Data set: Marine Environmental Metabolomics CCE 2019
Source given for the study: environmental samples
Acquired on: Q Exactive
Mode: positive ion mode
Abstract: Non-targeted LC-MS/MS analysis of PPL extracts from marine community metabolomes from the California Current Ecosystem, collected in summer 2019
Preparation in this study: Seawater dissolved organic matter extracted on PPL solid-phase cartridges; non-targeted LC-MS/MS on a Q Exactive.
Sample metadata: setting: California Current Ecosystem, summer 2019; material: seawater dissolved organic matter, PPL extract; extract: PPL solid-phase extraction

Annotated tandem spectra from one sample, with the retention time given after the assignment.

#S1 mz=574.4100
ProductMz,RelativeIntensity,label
538.3985,0.28,
536.3947,1.00,C31H54NO6+ loss of C3H2
518.3836,0.25,
159.1168,0.34,C12H15+
145.1011,0.28,
133.1011,0.23,
121.1013,0.22,
109.1014,0.28,C8H13+
107.0858,0.31,C8H11+
105.0702,0.60,C8H9+
95.0860,0.46,C7H11+
93.0704,0.25,C7H9+
84.0451,0.24,C4H6NO+
81.0706,0.32,C6H9+
#S2 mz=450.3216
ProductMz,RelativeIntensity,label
273.2212,0.16,C19H29O+ loss of C7H15NO4
175.1481,0.30,C13H19+
143.0703,1.00,C7H11O3+
135.1170,0.36,C10H15+
133.1015,0.21,
121.1014,0.15,
119.0857,0.17,C9H11+
109.1017,0.22,C8H13+
107.0861,0.18,C8H11+
97.0652,0.15,C6H9O+
95.0860,0.17,C7H11+
93.0702,0.16,C7H9+
83.0498,0.50,C5H7O+
81.0706,0.19,C6H9+
#S3 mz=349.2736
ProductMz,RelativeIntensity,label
331.2630,0.65,
303.2677,0.19,
227.1063,0.24,
199.1114,0.13,
149.0962,1.00,C10H13O+
145.1013,0.14,
133.1014,0.25,
121.1013,0.19,
119.0857,0.14,C9H11+
109.1015,0.16,C8H13+
107.0859,0.13,C8H11+
105.0701,0.13,C8H9+
95.0860,0.16,C7H11+
81.0705,0.16,C6H9+
#S4 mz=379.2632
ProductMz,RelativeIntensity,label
379.2664,0.17,precursor
171.1174,0.15,C13H15+
161.0965,0.14,C11H13O+
157.1021,0.12,C12H13+
145.1012,0.14,
133.1013,1.00,
131.0858,0.09,C10H11+
121.1015,0.10,
119.0859,0.19,C9H11+
109.1016,0.09,C8H13+
107.0859,0.13,C8H11+
105.0706,0.14,C8H9+
95.0860,0.08,C7H11+
81.0706,0.09,C6H9+
#S5 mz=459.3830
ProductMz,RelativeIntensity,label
459.3834,1.00,precursor
441.3754,0.06,
321.2787,0.19,C21H37O2+ loss of C9H14O
301.2180,0.06,C20H29O2+ loss of C10H22O
121.1015,0.15,
119.0858,0.04,C9H11+
109.1017,0.05,C8H13+
107.0860,0.05,C8H11+
105.0702,0.03,C8H9+
97.1017,0.05,C7H13+
95.0859,0.07,C7H11+
93.0705,0.03,C7H9+
83.0859,0.04,C6H11+
81.0705,0.05,C6H9+
#S6 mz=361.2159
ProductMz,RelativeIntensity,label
241.1221,0.15,C16H17O2+ loss of C9H12
199.1124,0.09,C14H15O+ loss of C11H14O
133.1013,1.00,
131.0856,0.08,C10H11+
121.1014,0.08,
119.0858,0.11,C9H11+
109.1016,0.11,C8H13+
107.0859,0.10,C8H11+
105.0702,0.11,C8H9+
95.0861,0.12,C7H11+
95.0498,0.08,C6H7O+
93.0705,0.10,C7H9+
93.0371,0.09,
81.0705,0.09,C6H9+
#S7 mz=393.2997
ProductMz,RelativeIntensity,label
375.2892,0.23,C24H39O3+ loss of H2O
199.1327,0.30,C11H19O3+ loss of C13H22O
181.1223,0.89,C11H17O2+
163.1117,1.00,C11H15O+
139.1117,0.51,C9H15O+
121.1014,0.63,
119.0858,0.22,C9H11+
109.1015,0.23,C8H13+
107.0859,0.24,C8H11+
97.1016,0.22,C7H13+
95.0860,0.36,C7H11+
93.0704,0.25,C7H9+
83.0497,0.24,C5H7O+
81.0705,0.34,C6H9+
#S8 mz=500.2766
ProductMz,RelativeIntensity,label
385.2737,0.24,
184.0733,0.31,C5H15NO4P+
171.1167,0.23,C13H15+
145.1011,0.29,
131.0856,0.36,C10H11+
119.0857,0.25,C9H11+
117.0701,0.21,C9H9+
105.0702,0.25,C8H9+
98.9846,1.00,H4O4P+
95.0860,0.26,C7H11+
93.0704,0.29,C7H9+
91.0547,0.27,C7H7+
81.0704,0.30,C6H9+
79.0548,0.22,C6H7+
#S9 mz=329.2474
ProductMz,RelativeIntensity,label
329.2493,1.00,precursor
314.1509,0.32,
161.1324,0.25,C12H17+ loss of C10H16O2
159.1172,0.33,C12H15+ loss of C10H18O2
145.1009,0.34,
133.1012,0.36,
121.1014,0.39,
119.0858,0.29,C9H11+
109.1014,0.25,C8H13+
107.0858,0.33,C8H11+
105.0703,0.28,C8H9+
95.0860,0.27,C7H11+
93.0704,0.42,C7H9+
81.0706,0.43,C6H9+
#S10 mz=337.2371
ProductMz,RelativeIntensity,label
319.2273,0.91,C20H31O3+ loss of H2O
263.2012,0.31,
193.1223,1.00,C12H17O2+ loss of C8H16O2
135.0804,0.16,C9H11O+
133.1014,0.21,
125.0963,0.24,C8H13O+
121.1016,0.16,
119.0857,0.17,C9H11+
109.1016,0.32,C8H13+
107.0859,0.37,C8H11+
95.0861,0.20,C7H11+
93.0704,0.20,C7H9+
81.0704,0.21,C6H9+
79.0548,0.18,C6H7+
#S11 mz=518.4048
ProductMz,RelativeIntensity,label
518.4053,0.98,precursor
132.1021,0.20,C6H14NO2+
104.1074,1.00,C5H14NO+
86.0970,0.04,
#S12 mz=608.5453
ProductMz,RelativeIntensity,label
341.3420,0.19,
283.2995,0.14,C19H39O+
251.1858,0.05,C12H27O5+
225.2578,0.06,C16H33+
175.1334,0.06,C9H19O3+
125.1327,0.06,C9H17+
117.0913,0.42,C6H13O2+
113.1329,0.05,C8H17+
111.1170,0.11,C8H15+
99.1174,0.14,C7H15+
97.1017,0.24,C7H13+
85.1017,1.00,C6H13+
83.0861,0.13,C6H11+
81.0704,0.04,C6H9+
#S13 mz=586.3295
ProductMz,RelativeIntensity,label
586.3303,1.00,precursor
568.3186,0.31,C33H47NO5P+ loss of H2O
327.1949,0.05,C14H32O6P+
208.0888,0.27,
194.1183,0.07,C11H16NO2+
184.0735,0.09,C5H15NO4P+
149.0961,0.07,C10H13O+
133.0889,0.06,
132.0809,0.08,C9H10N+
105.0701,0.05,C8H9+
97.0653,0.41,C6H9O+
94.0656,0.05,C6H8N+
82.0657,0.21,C5H8N+
80.0501,0.14,C5H6N+
#S14 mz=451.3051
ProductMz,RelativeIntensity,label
433.2923,0.27,
145.1015,0.34,
143.0703,1.00,C7H11O3+
137.0961,0.37,C9H13O+
133.1016,0.34,
125.0599,0.26,C7H9O2+
121.1014,0.40,
119.0859,0.37,C9H11+
109.1015,0.33,C8H13+
107.0859,0.45,C8H11+
105.0703,0.29,C8H9+
95.0860,0.47,C7H11+
93.0704,0.32,C7H9+
81.0705,0.39,C6H9+
#S15 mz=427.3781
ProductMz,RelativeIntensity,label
203.1278,1.00,C10H19O4+
185.1172,0.26,C10H17O3+
157.1227,0.02,
149.0962,0.05,C10H13O+
139.1118,0.38,C9H15O+
131.0862,0.03,
121.1014,0.27,
111.1172,0.03,
107.0859,0.03,
97.1018,0.06,C7H13+
97.0654,0.03,
95.0861,0.04,C7H11+
93.0703,0.04,C7H9+
81.0706,0.11,C6H9+
#S16 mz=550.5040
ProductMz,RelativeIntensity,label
341.3417,0.20,
283.2996,0.17,C19H39O+
225.2571,0.08,
175.1329,0.07,C9H19O3+
169.1952,0.05,C12H25+
155.1793,0.05,C11H23+
125.1328,0.06,C9H17+
117.0913,0.33,C6H13O2+
113.1331,0.08,C8H17+
111.1174,0.09,C8H15+
99.1175,0.13,C7H15+
97.1017,0.21,C7H13+
85.1018,1.00,C6H13+
83.0863,0.11,C6H11+
#S17 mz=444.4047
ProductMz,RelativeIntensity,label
315.2513,0.04,
311.2938,0.02,
203.1277,1.00,C10H19O4+
185.1171,0.27,C10H17O3+
149.0960,0.04,
139.1118,0.28,C9H15O+
121.1013,0.16,
111.1170,0.03,
97.1019,0.03,
97.0653,0.03,
95.0860,0.02,
93.0702,0.03,
81.0704,0.05,C6H9+

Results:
S1 (574.4100): Composition C34H56NO6+; not identified further. Retention time: 10.7 min.
S2 (450.3216): Composition C26H44NO5+; not identified further. Confidence 1.00. Retention time: 11.0 min.
S3 (349.2736): Composition C22H37O3+; not identified further. Confidence 0.97. Retention time: 10.8 min.
S4 (379.2632): Tentative composition C26H35O2+. Retention time: 11.1 min.
S5 (459.3830): Composition C30H51O3+; not identified further. Confidence 1.00. Retention time: 11.6 min.
S6 (361.2159): Composition C25H29O2+; not identified further. This ion alone may not settle the call. Confidence 0.92. Retention time: 10.6 min.
S7 (393.2997): Composition C24H41O4+; not identified further. Retention time: 10.6 min.
S8 (500.2766): Composition C25H43NO7P+; not identified further. Class: Glycerophospholipids. Confidence 0.94. Retention time: 10.4 min.
S9 (329.2474): Composition C22H33O2+; not identified further. Class: Fatty Acyls. Confidence 1.00. Retention time: 11.0 min.
S10 (337.2371): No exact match. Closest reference: FA 18:2;O3 ([M+H-2H2O]+ 293.2111), shifted by +44.0262 (+C2H4O). That gives C20H33O4+. The link is tentative. Retention time: 10.7 min.
S11 (518.4048): Composition C28H56NO7+; not identified further. Retention time: 10.8 min.
S12 (608.5453): Likely formula C34H70O7 ([M+NH4]+, ion C34H74NO7+). Class: Organooxygen compounds. Retention time: 12.6 min.
Chance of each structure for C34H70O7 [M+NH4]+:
  21% CCCCCCCCCCCCCCCCOCC(C)OCC(C)OCC(C)OCC(C)OCC(C)OCC(C)O (in silico)
  79% something else
S13 (586.3295): Level 4: C33H49NO6P+. Retention time: 10.6 min.
S14 (451.3051): Likely formula C26H42O6 ([M+H]+, ion C26H43O6+). Confidence 0.83. Retention time: 10.4 min.
S15 (427.3781): Likely formula C26H50O4 ([M+H]+, ion C26H51O4+). Class: Fatty Acyls. Retention time: 13.0 min.
Chance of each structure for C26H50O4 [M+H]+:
  23% bis (2ethylhexyl) sebacate, CCCCC(CC)COC(=O)CCCCCCCCC(=O)OCC(CC)CCCC
  9% Dioctyl sebacate, CCCCCCCCOC(=O)CCCCCCCCC(=O)OCCCCCCCC
  5% 10-O-(2-ethylhexyl) 1-O-octyl decanedioate, CCCCCCCCOC(=O)CCCCCCCCC(=O)OCC(CC)CCCC
  4% bis(6-methylheptyl) decanedioate, CC(C)CCCCCOC(=O)CCCCCCCCC(=O)OCCCCCC(C)C
  59% something else
S16 (550.5040): Likely formula C31H64O6 ([M+NH4]+, ion C31H68NO6+). Class: Organooxygen compounds. Retention time: 12.0 min.
Chance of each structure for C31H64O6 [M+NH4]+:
  19% CCCCCCCCCCCCCCCCOCC(C)OCC(C)OCC(C)OCC(C)OCC(C)O (in silico)
  81% something else
S17 (444.4047): Likely formula C26H50O4 ([M+NH4]+, ion C26H54NO4+). Class: Fatty Acyls. Retention time: 13.0 min.
Chance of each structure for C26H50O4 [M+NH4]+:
  22% bis (2ethylhexyl) sebacate, CCCCC(CC)COC(=O)CCCCCCCCC(=O)OCC(CC)CCCC
  8% Dioctyl sebacate, CCCCCCCCOC(=O)CCCCCCCCC(=O)OCCCCCCCC
  70% something else
